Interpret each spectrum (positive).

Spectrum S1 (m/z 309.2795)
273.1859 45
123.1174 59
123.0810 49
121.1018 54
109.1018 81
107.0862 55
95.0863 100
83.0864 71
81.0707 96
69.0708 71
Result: Composition C20H37O2+; not identified further. Observed at 14.9 min.
Assigned peaks: 69.0708: C5H9+; 81.0707: C6H9+; 83.0864: C6H11+; 95.0863: C7H11+; 107.0862: C8H11+; 109.1018: C8H13+; 121.1018: C9H13+; 123.0810: C8H11O+; 123.1174: C9H15+

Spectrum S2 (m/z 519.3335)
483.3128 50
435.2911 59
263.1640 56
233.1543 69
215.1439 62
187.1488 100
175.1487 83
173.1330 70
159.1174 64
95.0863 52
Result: Ion formula probably C30H47O7+. Observed at 15.0 min.
Assigned peaks: 95.0863: C7H11+; 159.1174: C12H15+; 173.1330: C13H17+; 175.1487: C13H19+; 187.1488: C14H19+; 215.1439: C15H19O+; 233.1543: C15H21O2+; 435.2911: C29H39O3+ loss of CH8O4; 483.3128: C30H43O5+ loss of 2 H2O

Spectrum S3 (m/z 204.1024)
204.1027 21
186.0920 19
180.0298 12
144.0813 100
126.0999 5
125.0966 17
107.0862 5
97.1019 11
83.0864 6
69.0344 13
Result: Composition C12H14NO2+; not identified further. Observed at 15.0 min.
Assigned peaks: 69.0344: C4H5O+; 83.0864: C6H11+; 107.0862: C8H11+ loss of C4H3NO2; 144.0813: C10H10N+ loss of C2H4O2; 186.0920: C12H12NO+ loss of H2O; 204.1027: C12H14NO2+ precursor

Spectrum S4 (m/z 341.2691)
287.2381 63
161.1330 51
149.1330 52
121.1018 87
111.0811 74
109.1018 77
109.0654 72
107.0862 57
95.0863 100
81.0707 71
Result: Composition C20H37O4+; not identified further. Observed at 15.0 min.
Assigned peaks: 81.0707: C6H9+; 95.0863: C7H11+; 107.0862: C8H11+; 109.0654: C7H9O+; 109.1018: C8H13+; 111.0811: C7H11O+; 121.1018: C9H13+; 149.1330: C11H17+; 161.1330: C12H17+; 287.2381: C20H31O+ loss of 3 H2O

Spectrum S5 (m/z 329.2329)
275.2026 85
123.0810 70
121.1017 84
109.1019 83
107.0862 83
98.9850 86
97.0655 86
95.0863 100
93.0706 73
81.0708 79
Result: Composition C18H33O5+; not identified further. Observed at 15.1 min.
Assigned peaks: 81.0708: C6H9+; 93.0706: C7H9+; 95.0863: C7H11+; 97.0655: C6H9O+; 107.0862: C8H11+; 109.1019: C8H13+; 121.1017: C9H13+; 123.0810: C8H11O+; 275.2026: C18H27O2+ loss of 3 H2O

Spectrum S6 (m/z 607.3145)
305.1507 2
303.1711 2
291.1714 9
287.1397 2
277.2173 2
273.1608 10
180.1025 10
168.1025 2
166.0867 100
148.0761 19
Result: Composition C33H43N4O7+; not identified further. Observed at 15.0 min.
Assigned peaks: 148.0761: C9H10NO+; 166.0867: C9H12NO2+; 180.1025: C10H14NO2+; 273.1608: C16H21N2O2+; 291.1714: C16H23N2O3+

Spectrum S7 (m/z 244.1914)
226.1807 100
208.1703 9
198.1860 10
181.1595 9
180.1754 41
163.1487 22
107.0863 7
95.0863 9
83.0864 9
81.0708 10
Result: C13H26NO3+; most likely C13H25NO3 as [M+H]+. No structure assigned. Observed at 14.9 min.
Assigned peaks: 81.0708: C6H9+; 83.0864: C6H11+; 95.0863: C7H11+; 107.0863: C8H11+; 163.1487: C12H19+ loss of CH7NO3; 180.1754: C12H22N+ loss of CH2O2 + H2O; 181.1595: C12H21O+ loss of CH5NO2; 198.1860: C12H24NO+ loss of CH2O2; 208.1703: C13H22NO+ loss of 2 H2O; 226.1807: C13H24NO2+ loss of H2O
Ranked candidates for C13H25NO3 [M+H]+: 21% 13-amino-13-oxotridecanoic acid, NC(=O)CCCCCCCCCCCC(=O)O (in silico); 79% none of these

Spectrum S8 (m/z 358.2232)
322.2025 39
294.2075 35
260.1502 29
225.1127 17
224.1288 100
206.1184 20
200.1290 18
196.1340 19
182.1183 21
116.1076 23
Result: Composition C18H32NO6+; not identified further. Observed at 15.1 min.
Assigned peaks: 116.1076: C6H14NO+; 182.1183: C10H16NO2+; 196.1340: C11H18NO2+; 200.1290: C10H18NO3+; 224.1288: C12H18NO3+; 225.1127: C12H17O4+; 260.1502: C12H22NO5+ loss of C6H10O; 294.2075: C17H28NO3+ loss of CH2O2 + H2O; 322.2025: C18H28NO4+ loss of 2 H2O

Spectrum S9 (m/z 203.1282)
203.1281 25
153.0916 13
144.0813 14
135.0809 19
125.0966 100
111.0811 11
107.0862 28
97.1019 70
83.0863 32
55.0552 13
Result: Composition C10H19O4+; not identified further. Observed at 15.1 min.
Assigned peaks: 55.0552: C4H7+; 83.0863: C6H11+; 97.1019: C7H13+; 107.0862: C8H11+ loss of C2H8O4; 111.0811: C7H11O+ loss of C3H8O3; 125.0966: C8H13O+ loss of C2H6O3; 135.0809: C9H11O+ loss of CH8O3; 153.0916: C9H13O2+ loss of CH6O2; 203.1281: C10H19O4+ precursor

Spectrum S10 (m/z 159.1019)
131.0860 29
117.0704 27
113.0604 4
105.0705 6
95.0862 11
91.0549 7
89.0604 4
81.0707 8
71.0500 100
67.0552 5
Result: Composition C8H15O3+; not identified further. Observed at 15.0 min.
Assigned peaks: 67.0552: C5H7+ loss of C3H8O3; 71.0500: C4H7O+ loss of C4H8O2; 81.0707: C6H9+ loss of C2H6O3; 91.0549: C7H7+ loss of CH8O3; 95.0862: C7H11+ loss of CH2O2 + H2O; 105.0705: C8H9+ loss of 3 H2O

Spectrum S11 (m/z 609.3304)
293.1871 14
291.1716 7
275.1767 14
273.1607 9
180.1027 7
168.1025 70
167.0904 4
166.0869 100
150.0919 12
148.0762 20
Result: Composition C33H45N4O7+; not identified further. Observed at 14.9 min.
Assigned peaks: 148.0762: C9H10NO+; 150.0919: C9H12NO+; 166.0869: C9H12NO2+; 168.1025: C9H14NO2+; 180.1027: C10H14NO2+; 273.1607: C16H21N2O2+; 275.1767: C16H23N2O2+; 291.1716: C16H23N2O3+; 293.1871: C16H25N2O3+

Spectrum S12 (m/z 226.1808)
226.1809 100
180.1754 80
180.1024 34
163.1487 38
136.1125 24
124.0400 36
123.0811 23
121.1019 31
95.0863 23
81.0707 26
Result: Composition C13H24NO2+; not identified further. Observed at 14.9 min.
Assigned peaks: 81.0707: C6H9+; 95.0863: C7H11+; 121.1019: C9H13+; 123.0811: C8H11O+; 136.1125: C9H14N+ loss of C4H10O2; 163.1487: C12H19+ loss of CH5NO2; 180.1754: C12H22N+ loss of CH2O2; 226.1809: C13H24NO2+ precursor

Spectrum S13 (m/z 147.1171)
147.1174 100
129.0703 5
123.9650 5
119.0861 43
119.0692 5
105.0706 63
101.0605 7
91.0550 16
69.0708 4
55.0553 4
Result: Composition C11H15+; not identified further. Possibly formed in the source. Observed at 15.0 min.
Assigned peaks: 55.0553: C4H7+ loss of C7H8; 69.0708: C5H9+ loss of C6H6; 91.0550: C7H7+ loss of C4H8; 105.0706: C8H9+ loss of C3H6; 119.0861: C9H11+ loss of C2H4; 147.1174: C11H15+ precursor

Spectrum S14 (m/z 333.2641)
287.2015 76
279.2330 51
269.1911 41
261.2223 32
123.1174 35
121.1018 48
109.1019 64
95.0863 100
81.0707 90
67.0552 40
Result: C18H37O5+; most likely C18H36O5 as [M+H]+. No structure assigned. Observed at 15.0 min.
Assigned peaks: 67.0552: C5H7+; 81.0707: C6H9+; 95.0863: C7H11+; 109.1019: C8H13+; 121.1018: C9H13+; 123.1174: C9H15+; 261.2223: C18H29O+ loss of H8O4; 279.2330: C18H31O2+ loss of 3 H2O

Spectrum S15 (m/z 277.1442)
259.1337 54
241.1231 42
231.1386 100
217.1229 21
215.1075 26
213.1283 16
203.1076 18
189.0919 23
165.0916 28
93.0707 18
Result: Composition C16H21O4+; not identified further. Observed at 14.9 min.
Assigned peaks: 93.0707: C7H9+; 165.0916: C10H13O2+; 189.0919: C12H13O2+ loss of C4H8O2; 203.1076: C13H15O2+ loss of C3H6O2; 213.1283: C15H17O+ loss of CH2O2 + H2O; 215.1075: C14H15O2+ loss of C2H6O2; 217.1229: C14H17O2+ loss of C2H4O2; 231.1386: C15H19O2+ loss of CH2O2; 241.1231: C16H17O2+ loss of 2 H2O; 259.1337: C16H19O3+ loss of H2O

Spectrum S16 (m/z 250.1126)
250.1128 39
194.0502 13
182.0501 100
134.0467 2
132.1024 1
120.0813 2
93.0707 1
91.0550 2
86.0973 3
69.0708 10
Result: C11H16N5S+; most likely C11H15N5S as [M+H]+. No structure assigned. Observed at 15.1 min.
Assigned peaks: 69.0708: C5H9+; 182.0501: C6H8N5S+ loss of C5H8; 194.0502: C7H8N5S+ loss of C4H8; 250.1128: C11H16N5S+ precursor
Ranked candidates for C11H15N5S [M+H]+: 37% N-(3-methylbut-2-enyl)-2-methylsulfanyl-7H-purin-6-amine, CSc1nc(NCC=C(C)C)c2[nH]cnc2n1; 63% none of these

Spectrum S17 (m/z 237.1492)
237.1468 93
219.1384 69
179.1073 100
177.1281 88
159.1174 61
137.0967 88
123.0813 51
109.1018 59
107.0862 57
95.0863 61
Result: No annotation. Observed at 14.9 min.

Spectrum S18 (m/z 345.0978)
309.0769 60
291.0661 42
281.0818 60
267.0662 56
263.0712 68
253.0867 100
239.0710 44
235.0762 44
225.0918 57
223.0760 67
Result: Composition C18H17O7+; not identified further. Observed at 14.9 min.
Assigned peaks: 223.0760: C15H11O2+; 225.0918: C15H13O2+; 235.0762: C16H11O2+; 239.0710: C15H11O3+; 253.0867: C16H13O3+ loss of C2H4O4; 263.0712: C17H11O3+ loss of CH6O4; 267.0662: C16H11O4+ loss of C2H6O3; 281.0818: C17H13O4+ loss of CH2O2 + H2O; 291.0661: C18H11O4+ loss of 3 H2O; 309.0769: C18H13O5+ loss of 2 H2O

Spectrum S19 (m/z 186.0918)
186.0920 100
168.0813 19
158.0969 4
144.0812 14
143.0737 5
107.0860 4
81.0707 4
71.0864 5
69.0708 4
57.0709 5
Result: Composition C12H12NO+; not identified further. Observed at 15.0 min.
Assigned peaks: 81.0707: C6H9+; 143.0737: C10H9N+•; 144.0812: C10H10N+ loss of C2H2O; 158.0969: C11H12N+ loss of CO; 168.0813: C12H10N+ loss of H2O; 186.0920: C12H12NO+ precursor

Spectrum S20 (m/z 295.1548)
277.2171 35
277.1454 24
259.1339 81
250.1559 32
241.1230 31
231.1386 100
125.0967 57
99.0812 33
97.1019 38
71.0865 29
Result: C16H23O5+; most likely C16H22O5 as [M+H]+. No structure assigned. Observed at 14.9 min.
Assigned peaks: 71.0865: C5H11+; 97.1019: C7H13+; 99.0812: C6H11O+; 125.0967: C8H13O+; 231.1386: C15H19O2+ loss of CH2O2 + H2O; 241.1230: C16H17O2+ loss of 3 H2O; 259.1339: C16H19O3+ loss of 2 H2O; 277.1454: C16H21O4+ loss of H2O

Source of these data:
Source: Mus musculus
Acquired on: Q-Exactive
Study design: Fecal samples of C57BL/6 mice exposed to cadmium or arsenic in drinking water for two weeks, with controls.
Medium: drinking water
Material: feces
Method: nanoLC Q-Exactive positive DDA
Time: 2 weeks exposure
Strain: C57BL/6
Data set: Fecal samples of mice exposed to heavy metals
